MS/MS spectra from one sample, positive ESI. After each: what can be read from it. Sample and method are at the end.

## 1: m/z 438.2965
main peaks (>20%)	110.0713 [C5H8N3+] 156.0768 [C6H10N3O2+] 392.2907 [C22H38N3O3+ loss of CH2O2] 438.2958 [C23H40N3O5+ (precursor)]
other peaks (<20%)	86.0965 [C5H12N+] 95.0603 [C5H7N2+] 97.1013 [C7H13+] 112.0869 [C5H10N3+] 118.0863 [C5H12NO2+] 125.0961 [C8H13O+]
Interpretation: Likely formula C23H39N3O5 ([M+H]+, ion C23H40N3O5+). Class: Carboxylic acids and derivatives. Eluted at 4.1 min.
Ranked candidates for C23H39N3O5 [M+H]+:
  O=C(O)CCCCCCCCCCCCCCCC(=O)NC(Cc1cnc[nH]1)C(=O)O (in silico), p=12%
  CCCCCCCCOC(=O)CCCCCCCC(=O)NC(Cc1cnc[nH]1)C(=O)O (in silico), p=4%
  not listed, p=84%

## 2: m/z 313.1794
main peaks (>20%)	109.0648 295.1693 [C20H23O2+ loss of H2O] 313.1804 [C20H25O3+ (precursor)]
other peaks (<20%)	81.0700 [C6H9+] 105.0699 [C8H9+] 131.0856 [C10H11+] 143.0854 [C11H11+] 157.1011 [C12H13+] 183.1166 [C14H15+] 185.0962 [C13H13O+]
Interpretation: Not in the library, but it fragments like a known compound (CCCCC=CC=CC1=C(C=CCCCCC(=O)O)CCC1=O) offset by -4.0313 = -H4. Likely C20H24O3, observed as [M+H]+. Treat the relationship as a lead only. Eluted at 4.1 min.

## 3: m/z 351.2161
main peaks (>20%)	79.0544 [C6H7+] 81.0700 [C6H9+] 88.0757 93.0699 [C7H9+] 109.0648 [C7H9O+] 121.0648 [C8H9O+] 122.0681 151.1117 [C10H15O+] 152.1152 316.1979
Interpretation: The ion is C20H31O5+. Eluted at 4.1 min.

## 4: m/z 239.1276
main peaks (>20%)	67.0546 [C5H7+] 81.0700 [C6H9+] 95.0491 [C6H7O+] 109.0648 [C7H9O+] 127.0753 [C7H11O2+]
other peaks (<20%)	83.0493 [C5H7O+] 101.0597 [C5H9O2+] 111.0440 [C6H7O2+] 137.0596 [C8H9O2+] 175.1116 [C12H15O+ loss of CH2O2 + H2O]
Interpretation: The ion is C13H19O4+. Eluted at 4.2 min.

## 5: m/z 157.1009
main peaks (>20%)	129.0698 [C10H9+ loss of C2H4] 157.1012 [C12H13+ (precursor)]
other peaks (<20%)	91.0542 115.0541 [C9H7+ loss of C3H6] 128.0620 142.0777 [C11H10+•]
Interpretation: The ion is C12H13+. Eluted at 4.2 min.

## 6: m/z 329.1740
main peaks (>20%)	79.0544 [C6H7+] 81.0700 [C6H9+] 105.0699 [C8H9+] 109.0648 [C7H9O+] 121.0648 [C8H9O+] 135.0803 [C9H11O+] 149.0597 [C9H9O2+] 159.0804 [C11H11O+] 311.1639 [C20H23O3+ loss of H2O] 329.1741 [C20H25O4+ (precursor)]
Interpretation: The ion is C20H25O4+. Eluted at 4.2 min.

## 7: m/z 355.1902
main peaks (>20%)	79.0544 [C6H7+] 91.0541 [C7H7+] 93.0698 [C7H9+] 105.0698 [C8H9+] 107.0491 [C7H7O+] 109.0648 [C7H9O+] 117.0698 [C9H9+] 131.0855 [C10H11+] 337.1797 [C22H25O3+ loss of H2O] 355.1897 [C22H27O4+ (precursor)]
Interpretation: The ion is C22H27O4+. Eluted at 4.2 min.

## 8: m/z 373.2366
main peaks (>20%)	79.0544 [C6H7+] 81.0700 [C6H9+] 91.0542 [C7H7+] 93.0699 [C7H9+] 105.0698 [C8H9+] 107.0491 [C7H7O+] 109.0647 [C7H9O+] 131.0855 [C10H11+] 159.0805 [C11H11O+] 355.1892
Interpretation: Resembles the [M+H]+ spectrum of Canrenoic acid (CC12CCC(=O)C=C1C=CC1C2CCC2(C)C1CCC2(O)CCC(=O)O, m/z 359.2217); the precursor differs by +CH2. Likely C23H32O4, observed as [M+H]+. The formula is firmer than the structure. Eluted at 4.2 min.

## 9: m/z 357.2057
main peaks (>20%)	79.0544 [C6H7+] 81.0700 [C6H9+] 91.0542 [C7H7+] 105.0698 [C8H9+] 109.0647 [C7H9O+] 129.0698 [C10H9+] 131.0855 [C10H11+] 147.0803 [C10H11O+] 339.1953 [C22H27O3+ loss of H2O] 357.2058 [C22H29O4+ (precursor)]
Interpretation: The ion is C22H29O4+. Eluted at 4.3 min.

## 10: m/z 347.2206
main peaks (>20%)	79.0544 [C6H7+] 81.0700 [C6H9+] 91.0542 [C7H7+] 93.0699 [C7H9+] 105.0699 [C8H9+] 107.0491 [C7H7O+] 109.0648 [C7H9O+] 121.0647 [C8H9O+] 131.0854 [C10H11+] 135.0803 [C9H11O+]
Interpretation: Tentative composition C21H31O4+. Eluted at 4.3 min.

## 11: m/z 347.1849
main peaks (>20%)	79.0544 [C6H7+] 81.0700 [C6H9+] 91.0542 [C7H7+] 93.0699 [C7H9+] 105.0699 [C8H9+] 109.0648 [C7H9O+] 121.0648 [C8H9O+] 131.0855 [C10H11+] 135.0804 [C9H11O+] 347.1846 [C20H27O5+ (precursor)]
Interpretation: The ion is C20H27O5+. Eluted at 4.3 min.

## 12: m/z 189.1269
main peaks (>20%)	91.0542 [C7H7+ loss of C6H10O] 119.0855 [C9H11+ loss of C4H6O] 133.1011 [C10H13+ loss of C3H4O] 145.1012 [C11H13+ loss of C2H4O] 189.1274 [C13H17O+ (precursor)]
other peaks (<20%)	105.0699 [C8H9+ loss of C5H8O] 117.0698 [C9H9+ loss of C4H8O] 129.0698 [C10H9+ loss of C3H8O] 143.0855 [C11H11+ loss of C2H6O] 171.1168 [C13H15+ loss of H2O]
Interpretation: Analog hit: Dihydrojasmonic Acid | CCCCCC1C(=O)CCC1CC(=O)O | [M+H-2H2O]+ | delta +12.0000 | +C. Ion formula C13H17O+. Treat the relationship as a lead only. Eluted at 4.3 min.

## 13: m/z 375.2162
main peaks (>20%)	79.0544 [C6H7+] 81.0700 [C6H9+] 91.0542 [C7H7+] 93.0699 [C7H9+] 105.0699 [C8H9+] 109.0648 [C7H9O+] 119.0855 [C9H11+] 161.0961 [C11H13O+] 357.2054 [C22H29O4+ loss of H2O] 375.2146 [C22H31O5+ (precursor)]
Interpretation: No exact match. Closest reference: Bufarenogin, CC12CCC(O)CC1CCC1C2C(=O)C(O)C2(C)C(c3ccc(=O)oc3)CCC12O ([M+H]+ 417.2272), shifted by -42.0106 (-C2H2O). Formula C22H30O5, [M+H]+. The scaffold is a hypothesis. Eluted at 4.3 min.

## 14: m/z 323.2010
main peaks (>20%)	81.0700 [C6H9+] 305.1898 [C22H25O+ loss of H2O] 323.2002 [C22H27O2+ (precursor)]
other peaks (<20%)	79.0544 [C6H7+] 93.0699 [C7H9+] 109.0648 [C7H9O+] 167.0854 [C13H11+] 181.1010 [C14H13+] 195.1167 [C15H15+] 209.1327 [C16H17+]
Interpretation: The ion is C22H27O2+. Eluted at 4.3 min.

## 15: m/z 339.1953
main peaks (>20%)	79.0544 [C6H7+] 81.0700 [C6H9+] 91.0542 [C7H7+] 93.0699 [C7H9+] 105.0698 [C8H9+] 117.0698 [C9H9+] 131.0856 [C10H11+] 187.1117 [C13H15O+] 321.1846 [C22H25O2+ loss of H2O] 339.1953 [C22H27O3+ (precursor)]
Interpretation: The ion is C22H27O3+. Eluted at 4.3 min.

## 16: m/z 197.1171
main peaks (>20%)	109.1012 [C8H13+ loss of C3H4O3] 123.1167 [C9H15+ loss of C2H2O3]
other peaks (<20%)	67.0546 [C5H7+] 69.0702 [C5H9+] 81.0700 [C6H9+] 127.1116 [C8H15O+ loss of C3H2O2] 141.0698 151.1117 155.0854 169.1011
Interpretation: The ion is C11H17O3+. Eluted at 4.4 min.

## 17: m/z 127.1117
main peaks (>20%)	67.0546 [C5H7+ loss of C3H8O] 69.0702 [C5H9+ loss of C3H6O] 109.1012 [C8H13+ loss of H2O]
other peaks (<20%)	71.0494 [C4H7O+ loss of C4H8] 81.0700 [C6H9+ loss of C2H6O] 127.1117 [C8H15O+ (precursor)]
Interpretation: The ion is C8H15O+. Eluted at 4.4 min.

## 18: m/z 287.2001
main peaks (>20%)	117.0698 [C9H9+] 129.0698 [C10H9+] 131.0853 [C10H11+] 145.1011 [C11H13+] 157.1012 [C12H13+] 159.1168 [C12H15+] 171.1166 [C13H15+] 287.2004 [C19H27O2+ (precursor)]
other peaks (<20%)	143.0855 [C11H11+] 269.1897 [C19H25O+ loss of H2O]
Interpretation: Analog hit: Carboprostacyclin | CCCCCC(O)C=CC1C(O)CC2CC(=CCCCC(=O)O)CC21 | [M+H-2H2O]+ | delta -28.0313 | -C2H4. Ion formula C19H27O2+. The link is tentative. Eluted at 4.4 min.

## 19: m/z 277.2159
main peaks (>20%)	79.0544 [C6H7+] 81.0700 [C6H9+] 91.0542 [C7H7+] 93.0698 [C7H9+] 105.0698 [C8H9+] 107.0855 [C8H11+] 121.1011 [C9H13+] 135.1167 [C10H15+] 233.1325 277.2162 [C18H29O2+ (precursor)]
Interpretation: Lipid FA 18:4 (C18H28O2, [M+H]+), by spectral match. Eluted at 4.4 min.

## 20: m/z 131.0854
main peaks (>20%)	91.0542 [C7H7+ loss of C3H4] 131.0855 [C10H11+ (precursor)]
other peaks (<20%)	67.0546 71.0494 103.0542 [C8H7+ loss of C2H4] 115.0541 [C9H7+ loss of CH4] 116.0621 [C9H8+•] 129.0699
Interpretation: The ion is C10H11+. Eluted at 4.4 min.

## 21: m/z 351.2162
main peaks (>20%)	67.0546 [C5H7+] 69.0702 [C5H9+] 81.0337 [C5H5O+] 81.0700 [C6H9+] 93.0699 [C7H9+] 95.0491 [C6H7O+] 121.0647 [C8H9O+] 149.0598 [C9H9O2+] 151.1117 [C10H15O+] 167.0703 [C9H11O3+]
Interpretation: The ion is C20H31O5+. Eluted at 4.5 min.

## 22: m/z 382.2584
main peaks (>20%)	60.0812 [C3H10N+] 85.0285 [C4H5O2+] 95.0855 [C7H11+] 119.0855 [C9H11+] 161.1324 [C12H17+] 382.2587 [C21H36NO5+ (precursor)]
other peaks (<20%)	81.0700 [C6H9+] 91.0542 [C7H7+] 105.0698 [C8H9+] 133.1011 [C10H13+]
Interpretation: Fragments are those of a acylcarnitine. Mass fits CAR 14:3;O, C21H35NO5, as [M+H]+. Eluted at 4.5 min.

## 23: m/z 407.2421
main peaks (>20%)	79.0544 [C6H7+] 81.0700 [C6H9+] 93.0699 [C7H9+] 105.0698 [C8H9+] 109.0648 [C7H9O+] 117.0698 [C9H9+] 129.0546 [C6H9O3+] 133.0647 [C9H9O+] 177.0910 [C11H13O2+] 407.2413 [C23H35O6+ (precursor)]
Interpretation: Likely formula C23H34O6 ([M+H]+, ion C23H35O6+). Eluted at 4.5 min.

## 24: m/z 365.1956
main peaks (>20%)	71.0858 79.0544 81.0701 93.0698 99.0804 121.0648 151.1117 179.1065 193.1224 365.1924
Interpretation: Unknown. Eluted at 4.5 min.

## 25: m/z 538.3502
main peaks (>20%)	104.1070 [C5H14NO+]
other peaks (<20%)	60.0812 [C3H10N+] 86.0965 [C5H12N+] 124.9998 [C2H6O4P+] 184.0733 [C5H15NO4P+] 538.3516 [C26H53NO8P+ (precursor)]
Interpretation: Lipid LPC 18:1;O (C26H52NO8P, [M+H]+); chains and positions are not fixed. Eluted at 4.6 min.

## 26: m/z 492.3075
main peaks (>20%)	104.1070 [C5H14NO+] 184.0733 [C5H15NO4P+]
other peaks (<20%)	60.0812 [C3H10N+] 81.0700 86.0965 [C5H12N+] 118.0862 [C5H12NO2+] 124.9998 [C2H6O4P+] 492.3091 [C24H47NO7P+ (precursor)]
Interpretation: Lipid LPC 16:2 (C24H46NO7P, [M+H]+); chains and positions are not fixed. Eluted at 4.7 min.

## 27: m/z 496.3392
main peaks (>20%)	104.1069 [C5H14NO+]
other peaks (<20%)	60.0812 [C3H10N+] 86.0965 [C5H12N+] 118.0862 124.9998 [C2H6O4P+] 184.0732 [C5H15NO4P+] 478.3291 [C24H49NO6P+ loss of H2O] 496.3387 [C24H51NO7P+ (precursor)]
Interpretation: [M+H]+ of C24H50NO7P. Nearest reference: LPC 16:0; the fit is partial. Eluted at 4.7 min.

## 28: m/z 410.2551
main peaks (>20%)	67.0546 [C5H7+] 79.0544 [C6H7+] 81.0700 [C6H9+] 93.0699 [C7H9+] 95.0492 [C6H7O+] 95.0855 [C7H11+] 105.0699 [C8H9+] 113.0597 [C6H9O2+] 118.0862 119.0854 [C9H11+]
Interpretation: The ion is C22H36NO6+. Eluted at 4.7 min.

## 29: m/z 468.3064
main peaks (>20%)	104.1069 [C5H14NO+]
other peaks (<20%)	60.0812 [C3H10N+] 86.0965 [C5H12N+] 118.0862 124.9998 [C2H6O4P+] 184.0732 [C5H15NO4P+] 258.1101 [C8H21NO6P+] 450.2977 [C22H45NO6P+ loss of H2O] 468.3080 [C22H47NO7P+ (precursor)]
Interpretation: Tentative: LPC 14:0 (C22H47NO7P, [M]+). Eluted at 4.7 min.

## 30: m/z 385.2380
main peaks (>20%)	79.0544 [C6H7+] 81.0700 [C6H9+] 91.0542 [C7H7+] 93.0698 [C7H9+] 105.0698 [C8H9+] 107.0490 [C7H7O+] 109.0648 [C7H9O+] 131.0854 [C10H11+] 367.2263 [C24H31O3+ loss of H2O] 385.2373 [C24H33O4+ (precursor)]
Interpretation: The ion is C24H33O4+. Eluted at 4.7 min.

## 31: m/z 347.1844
main peaks (>20%)	67.0546 [C5H7+] 81.0700 [C6H9+] 93.0699 [C7H9+] 105.0699 [C8H9+] 109.0648 [C7H9O+] 119.0855 [C9H11+] 131.0855 [C10H11+] 145.1011 [C11H13+] 329.2473 347.1834 [C20H27O5+ (precursor)]
Interpretation: The ion is C20H27O5+. Eluted at 4.7 min.
Ranked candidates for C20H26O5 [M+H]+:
  deacetylpseudolaric acid A, CC1=CCC23CCC(C(C)(C=CC=C(C)C(=O)O)OC2=O)C3(O)CC1, p=12%
  not listed, p=88%

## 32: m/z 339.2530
main peaks (>20%)	55.0547 [C4H7+] 69.0702 [C5H9+] 81.0700 [C6H9+] 83.0856 [C6H11+] 93.0699 [C7H9+] 95.0855 [C7H11+] 97.1012 [C7H13+] 107.0855 [C8H11+] 121.1012 [C9H13+] 321.1851
Interpretation: The ion is C20H35O4+. Eluted at 4.7 min.

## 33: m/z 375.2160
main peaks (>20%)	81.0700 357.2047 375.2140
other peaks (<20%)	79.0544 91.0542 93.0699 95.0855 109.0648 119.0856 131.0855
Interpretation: Unassigned. Eluted at 4.7 min.

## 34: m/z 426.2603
main peaks (>20%)	86.0965 [C5H12N+] 104.1070 [C5H14NO+] 184.0733 [C5H15NO4P+]
other peaks (<20%)	60.0812 [C3H10N+] 81.0700 124.9999 [C2H6O4P+] 125.0961 [C8H13O+] 243.1956 [C14H27O3+] 408.2509 [C19H39NO6P+ loss of H2O] 426.2598 [C19H41NO7P+ (precursor)]
Interpretation: lysophosphatidylcholine; LPC 11:0; C19H40NO7P; [M+H]+. Eluted at 4.8 min.

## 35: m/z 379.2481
main peaks (>20%)	69.0702 [C5H9+] 79.0544 [C6H7+] 81.0700 [C6H9+] 93.0699 [C7H9+] 95.0855 [C7H11+] 107.0491 [C7H7O+] 119.0855 [C9H11+] 131.0854 [C10H11+] 343.2265 [C22H31O3+ loss of 2 H2O] 379.2465 [C22H35O5+ (precursor)]
Interpretation: Likely formula C22H34O5 ([M+H]+, ion C22H35O5+). Class: Fatty Acyls. Eluted at 4.8 min.

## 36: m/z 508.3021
main peaks (>20%)	86.0965 [C5H12N+] 104.1070 [C5H14NO+] 184.0733 [C5H15NO4P+]
other peaks (<20%)	60.0812 [C3H10N+] 118.0862 [C5H12NO2+] 124.9998 [C2H6O4P+] 508.3013 [C24H47NO8P+ (precursor)]
Interpretation: The ion is C24H47NO8P+. Eluted at 4.8 min.

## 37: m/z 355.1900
main peaks (>20%)	79.0545 [C6H7+] 81.0700 [C6H9+] 91.0543 [C7H7+] 93.0699 [C7H9+] 105.0700 [C8H9+] 109.0649 [C7H9O+] 129.0698 [C10H9+] 131.0855 [C10H11+] 337.1790 [C22H25O3+ loss of H2O] 355.1889 [C22H27O4+ (precursor)]
Interpretation: The ion is C22H27O4+. Eluted at 4.8 min.

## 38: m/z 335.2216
main peaks (>20%)	67.0546 [C5H7+] 81.0700 [C6H9+] 93.0699 [C7H9+] 95.0855 [C7H11+] 119.0855 [C9H11+] 131.0855 [C10H11+] 191.1430 [C13H19O+] 299.2003 [C20H27O2+ loss of 2 H2O] 317.2108 [C20H29O3+ loss of H2O] 335.2210 [C20H31O4+ (precursor)]
Interpretation: Likely formula C20H30O4 ([M+H]+, ion C20H31O4+). Eluted at 4.8 min.

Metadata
Source given for the study: environmental samples
Instrument: Q Exactive
Preparation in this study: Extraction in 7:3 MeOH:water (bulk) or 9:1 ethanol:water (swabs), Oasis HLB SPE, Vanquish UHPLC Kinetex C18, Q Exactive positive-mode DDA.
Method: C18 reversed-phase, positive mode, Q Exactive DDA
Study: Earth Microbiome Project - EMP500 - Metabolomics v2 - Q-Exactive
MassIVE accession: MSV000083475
